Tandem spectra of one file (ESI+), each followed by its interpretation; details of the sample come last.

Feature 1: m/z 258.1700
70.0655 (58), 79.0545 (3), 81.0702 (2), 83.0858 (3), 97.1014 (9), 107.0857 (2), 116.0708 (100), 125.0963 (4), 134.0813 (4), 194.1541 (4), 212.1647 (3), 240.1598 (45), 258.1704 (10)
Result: Fragments: 240.1598 C13H22NO3+, 116.0708 C5H10NO2+, 97.1014 C7H13+, 70.0655 C4H8N+. The ion is C13H24NO4+. Confidence 1.00. Eluted at 8.5 min.

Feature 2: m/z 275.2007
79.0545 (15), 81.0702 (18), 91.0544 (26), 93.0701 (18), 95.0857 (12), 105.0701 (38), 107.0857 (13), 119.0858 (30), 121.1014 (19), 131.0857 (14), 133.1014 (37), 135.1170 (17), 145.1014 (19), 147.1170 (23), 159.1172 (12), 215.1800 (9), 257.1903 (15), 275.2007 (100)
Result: The ion is C18H27O2+. Class: Fatty Acyls. Confidence 1.00. Eluted at 9.0 min.

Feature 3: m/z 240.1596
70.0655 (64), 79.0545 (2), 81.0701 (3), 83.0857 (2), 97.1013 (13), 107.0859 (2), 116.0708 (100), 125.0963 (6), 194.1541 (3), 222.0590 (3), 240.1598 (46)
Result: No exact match. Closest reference: 3-hydroxylauroyl proline, CCCCCCCCCC(O)CC(=O)N1CCCC1C(=O)O ([M+H-H2O]+ 296.2220), shifted by -56.0626 (-C4H8). That gives C13H22NO3+. The formula is firmer than the structure. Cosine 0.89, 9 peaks. May be an in-source fragment of scan 1. Eluted at 8.5 min.

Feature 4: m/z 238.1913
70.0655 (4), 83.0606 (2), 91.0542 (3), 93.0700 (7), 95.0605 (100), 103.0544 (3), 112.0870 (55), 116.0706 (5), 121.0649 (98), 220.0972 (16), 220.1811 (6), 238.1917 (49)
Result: The ion is C13H24N3O+. Confidence 1.00. Eluted at 8.3 min.

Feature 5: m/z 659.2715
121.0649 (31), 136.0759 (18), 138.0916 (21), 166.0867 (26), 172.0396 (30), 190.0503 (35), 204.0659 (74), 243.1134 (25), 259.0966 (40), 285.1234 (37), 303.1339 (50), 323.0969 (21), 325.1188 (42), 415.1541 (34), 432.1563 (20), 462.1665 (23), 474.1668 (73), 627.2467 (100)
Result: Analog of Ep-PxB-6 (C=CC1=C(C)C(=Cc2[nH]c(C3c4[nH]c(Cc5[nH]c(C=O)c(C)c5CCO)c(C)c4C(=O)C3C(=O)OC)c(CCC(=O)O)c2C)NC1=O); mass difference +15.9949, +O. Likely C35H38N4O9, observed as [M+H]+. Treat the relationship as a lead only. Eluted at 9.1 min.

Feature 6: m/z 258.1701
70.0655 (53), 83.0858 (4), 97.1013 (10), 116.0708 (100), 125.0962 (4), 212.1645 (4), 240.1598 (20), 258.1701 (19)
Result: Fragments: 240.1598 C13H22NO3+, 116.0708 C5H10NO2+, 97.1013 C7H13+, 70.0655 C4H8N+. The ion is C13H24NO4+. Class: Carboxylic acids and derivatives. Confidence 1.00. Eluted at 8.6 min.

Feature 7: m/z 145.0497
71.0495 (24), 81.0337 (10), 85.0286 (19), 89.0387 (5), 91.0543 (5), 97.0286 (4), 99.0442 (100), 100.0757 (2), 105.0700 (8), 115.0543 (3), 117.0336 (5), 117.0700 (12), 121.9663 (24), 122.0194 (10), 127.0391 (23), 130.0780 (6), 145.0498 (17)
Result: The ion is C6H9O4+. Possibly formed in the source. Confidence 1.00. Eluted at 8.6 min.

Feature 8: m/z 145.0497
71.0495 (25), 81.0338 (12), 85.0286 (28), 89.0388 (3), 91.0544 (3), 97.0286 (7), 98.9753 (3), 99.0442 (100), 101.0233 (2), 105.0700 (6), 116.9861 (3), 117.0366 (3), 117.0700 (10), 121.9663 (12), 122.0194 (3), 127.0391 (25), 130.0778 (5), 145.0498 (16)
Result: The ion is C6H9O4+. Possibly formed in the source. Confidence 1.00. Eluted at 8.3 min.

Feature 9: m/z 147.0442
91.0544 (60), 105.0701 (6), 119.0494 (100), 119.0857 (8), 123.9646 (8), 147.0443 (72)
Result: Assigned ions: 119.0494 C8H7O+, 91.0544 C7H7+. The ion is C9H7O2+. Confidence 1.00. Eluted at 9.0 min.

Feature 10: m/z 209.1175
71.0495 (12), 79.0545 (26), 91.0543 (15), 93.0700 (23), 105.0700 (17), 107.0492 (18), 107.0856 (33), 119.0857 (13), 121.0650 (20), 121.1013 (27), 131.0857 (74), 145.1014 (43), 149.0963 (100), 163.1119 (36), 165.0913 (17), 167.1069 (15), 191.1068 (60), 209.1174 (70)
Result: The ion is C12H17O3+. Confidence 1.00. Eluted at 8.5 min.

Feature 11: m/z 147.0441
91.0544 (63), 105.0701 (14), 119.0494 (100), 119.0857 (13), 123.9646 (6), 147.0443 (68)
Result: The ion is C9H7O2+. Confidence 1.00. Eluted at 8.9 min.

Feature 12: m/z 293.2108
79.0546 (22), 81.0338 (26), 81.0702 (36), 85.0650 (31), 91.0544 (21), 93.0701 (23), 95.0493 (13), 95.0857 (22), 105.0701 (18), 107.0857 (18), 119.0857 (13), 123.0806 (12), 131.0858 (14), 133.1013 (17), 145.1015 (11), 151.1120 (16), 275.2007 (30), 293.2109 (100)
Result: The ion is C18H29O3+. Class: Fatty Acyls. Confidence 1.00. Eluted at 8.8 min.

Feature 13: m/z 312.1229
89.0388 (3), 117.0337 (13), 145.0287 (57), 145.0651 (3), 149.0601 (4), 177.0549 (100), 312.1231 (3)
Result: The ion is C18H18NO4+. Confidence 1.00. Eluted at 8.9 min.

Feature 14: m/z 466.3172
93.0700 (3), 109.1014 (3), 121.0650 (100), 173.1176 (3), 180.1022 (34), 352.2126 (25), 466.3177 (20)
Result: Best ion formula, uncertain: C26H44NO6+. Confidence 0.51. Eluted at 9.0 min.

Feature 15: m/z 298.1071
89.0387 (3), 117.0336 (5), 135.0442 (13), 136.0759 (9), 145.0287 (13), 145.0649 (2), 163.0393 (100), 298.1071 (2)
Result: Peaks explained: 163.0393 C9H7O3+, 145.0287 C9H5O2+, 135.0442 C8H7O2+. The ion is C17H16NO4+. Confidence 0.91. Eluted at 8.5 min.

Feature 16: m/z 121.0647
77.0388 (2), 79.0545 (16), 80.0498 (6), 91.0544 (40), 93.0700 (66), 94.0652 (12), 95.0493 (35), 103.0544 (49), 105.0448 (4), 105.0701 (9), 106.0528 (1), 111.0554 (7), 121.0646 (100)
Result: Assigned ions: 103.0544 C8H7+, 93.0700 C7H9+, 91.0544 C7H7+. The ion is C8H9O+. Confidence 1.00. Eluted at 9.1 min.

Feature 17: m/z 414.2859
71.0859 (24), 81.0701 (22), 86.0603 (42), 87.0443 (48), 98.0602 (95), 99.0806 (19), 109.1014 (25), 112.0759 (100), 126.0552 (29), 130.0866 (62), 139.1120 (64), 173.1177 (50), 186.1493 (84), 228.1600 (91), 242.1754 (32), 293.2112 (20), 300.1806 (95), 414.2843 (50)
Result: Best ion formula, uncertain: C22H40NO6+. Confidence 0.78. Eluted at 8.9 min.

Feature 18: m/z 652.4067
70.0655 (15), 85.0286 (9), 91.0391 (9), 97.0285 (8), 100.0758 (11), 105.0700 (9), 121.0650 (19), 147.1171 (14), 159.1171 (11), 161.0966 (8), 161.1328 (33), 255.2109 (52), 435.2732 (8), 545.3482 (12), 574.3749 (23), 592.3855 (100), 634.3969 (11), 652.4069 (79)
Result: Ion C35H58NO10+, likely [M+H]+ of C35H57NO10; structure open. Confidence 0.94. Eluted at 8.5 min.
Chance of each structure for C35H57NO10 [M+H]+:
  CC(=O)OC1CC(CO)CNC12OC1CC3C4CCC5CC(OC6OC(CO)C(O)C(O)C6O)CCC5(C)C4CCC3(C)C1C2C (in silico), p=0.11
  not listed, p=0.89

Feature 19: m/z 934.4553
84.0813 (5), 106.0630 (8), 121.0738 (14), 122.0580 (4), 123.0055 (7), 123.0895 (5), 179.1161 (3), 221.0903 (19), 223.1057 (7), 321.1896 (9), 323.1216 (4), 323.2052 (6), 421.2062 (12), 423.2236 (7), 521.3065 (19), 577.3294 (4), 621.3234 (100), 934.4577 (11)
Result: No annotation. Eluted at 9.1 min.

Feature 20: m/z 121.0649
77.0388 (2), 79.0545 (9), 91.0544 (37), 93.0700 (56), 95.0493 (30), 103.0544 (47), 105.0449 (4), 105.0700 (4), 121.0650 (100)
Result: The ion is C8H9O+. Class: Benzene and substituted derivatives. Confidence 1.00. Eluted at 8.6 min.

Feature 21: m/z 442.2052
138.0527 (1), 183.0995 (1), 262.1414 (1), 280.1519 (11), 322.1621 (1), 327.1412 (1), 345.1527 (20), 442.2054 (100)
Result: Fragment formulas: 345.1527 C14H26NaO8+, 327.1412 C14H24NaO7+, 280.1519 C13H23NNaO4+. Ion C19H33NNaO9+, likely [M+Na]+ of C19H33NO9; structure open. Class: Fatty Acyls. Confidence 0.99. Eluted at 8.5 min.

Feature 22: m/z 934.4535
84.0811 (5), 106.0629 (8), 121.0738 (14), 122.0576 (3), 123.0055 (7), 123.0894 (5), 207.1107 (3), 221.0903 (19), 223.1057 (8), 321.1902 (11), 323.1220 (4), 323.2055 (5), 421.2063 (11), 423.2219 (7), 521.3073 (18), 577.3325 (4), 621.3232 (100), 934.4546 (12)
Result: Unassigned. Eluted at 9.0 min.

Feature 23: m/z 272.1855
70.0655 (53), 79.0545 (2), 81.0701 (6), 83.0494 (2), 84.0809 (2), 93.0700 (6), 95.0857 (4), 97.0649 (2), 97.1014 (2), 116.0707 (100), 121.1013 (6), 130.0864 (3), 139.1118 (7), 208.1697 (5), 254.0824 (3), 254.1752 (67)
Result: Ion C14H26NO4+, likely [M+H]+ of C14H25NO4; structure open. Confidence 0.95. Eluted at 8.7 min.

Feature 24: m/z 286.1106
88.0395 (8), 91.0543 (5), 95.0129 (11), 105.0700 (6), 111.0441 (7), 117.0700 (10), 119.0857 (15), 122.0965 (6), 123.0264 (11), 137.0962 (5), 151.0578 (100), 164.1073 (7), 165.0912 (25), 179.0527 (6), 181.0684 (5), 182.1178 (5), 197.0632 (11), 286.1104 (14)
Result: Best ion formula, uncertain: C13H20NO4S+. Confidence 0.80. Eluted at 8.7 min.

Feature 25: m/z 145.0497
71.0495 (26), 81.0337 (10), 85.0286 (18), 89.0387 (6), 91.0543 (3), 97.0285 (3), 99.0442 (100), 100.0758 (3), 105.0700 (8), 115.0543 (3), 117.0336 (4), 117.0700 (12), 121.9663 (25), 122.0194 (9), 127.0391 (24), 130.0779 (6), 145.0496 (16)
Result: Fragment formulas: 127.0391 C6H7O3+, 99.0442 C5H7O2+, 85.0286 C4H5O2+, 81.0337 C5H5O+, 71.0495 C4H7O+. The ion is C6H9O4+. Confidence 1.00. Eluted at 8.7 min.

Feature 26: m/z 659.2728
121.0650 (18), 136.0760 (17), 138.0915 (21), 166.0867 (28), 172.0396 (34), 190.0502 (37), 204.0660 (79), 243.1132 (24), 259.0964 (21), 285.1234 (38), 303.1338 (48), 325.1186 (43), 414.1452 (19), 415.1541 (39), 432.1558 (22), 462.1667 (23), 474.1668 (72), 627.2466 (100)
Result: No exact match. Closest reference: Ep-PxB-6, C=CC1=C(C)C(=Cc2[nH]c(C3c4[nH]c(Cc5[nH]c(C=O)c(C)c5CCO)c(C)c4C(=O)C3C(=O)OC)c(CCC(=O)O)c2C)NC1=O ([M+H]+ 643.2762), shifted by +15.9949 (+O). Formula C35H38N4O9, [M+H]+. Most simply an extra oxygen (hydroxylated or oxidized form), position undetermined. The scaffold is a hypothesis. Eluted at 9.1 min.

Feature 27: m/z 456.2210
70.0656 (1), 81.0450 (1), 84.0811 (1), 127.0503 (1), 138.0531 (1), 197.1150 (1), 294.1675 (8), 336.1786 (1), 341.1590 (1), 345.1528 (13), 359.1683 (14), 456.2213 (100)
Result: Assigned ions: 359.1683 C15H28NaO8+, 345.1528 C14H26NaO8+, 294.1675 C14H25NNaO4+, 138.0531 C5H9NNaO2+. Ion C20H35NNaO9+, likely [M+Na]+ of C20H35NO9; structure open. Class: Fatty Acyls. Confidence 0.97. Eluted at 8.8 min.

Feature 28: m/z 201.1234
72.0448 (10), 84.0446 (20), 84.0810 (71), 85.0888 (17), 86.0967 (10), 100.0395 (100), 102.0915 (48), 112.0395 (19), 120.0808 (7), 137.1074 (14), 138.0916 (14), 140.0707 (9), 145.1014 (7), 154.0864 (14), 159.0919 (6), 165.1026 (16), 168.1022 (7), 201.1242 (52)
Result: The ion is C9H17N2O3+. Confidence 0.99. Eluted at 8.5 min.

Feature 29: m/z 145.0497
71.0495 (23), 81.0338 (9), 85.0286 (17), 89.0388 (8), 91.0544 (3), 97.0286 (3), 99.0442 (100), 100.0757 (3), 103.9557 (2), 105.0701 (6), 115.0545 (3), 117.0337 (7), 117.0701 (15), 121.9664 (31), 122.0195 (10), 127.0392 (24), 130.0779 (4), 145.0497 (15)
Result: The ion is C6H9O4+. Confidence 1.00. Eluted at 8.9 min.

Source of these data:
Organism: Solanum lycopersicum
Mass spectrometer: Q Exactive
Material: Endocarp
Extract: methanol-water (1:1)
Method: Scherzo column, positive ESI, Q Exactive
Data set: Tomato Endophyte Positive Mode
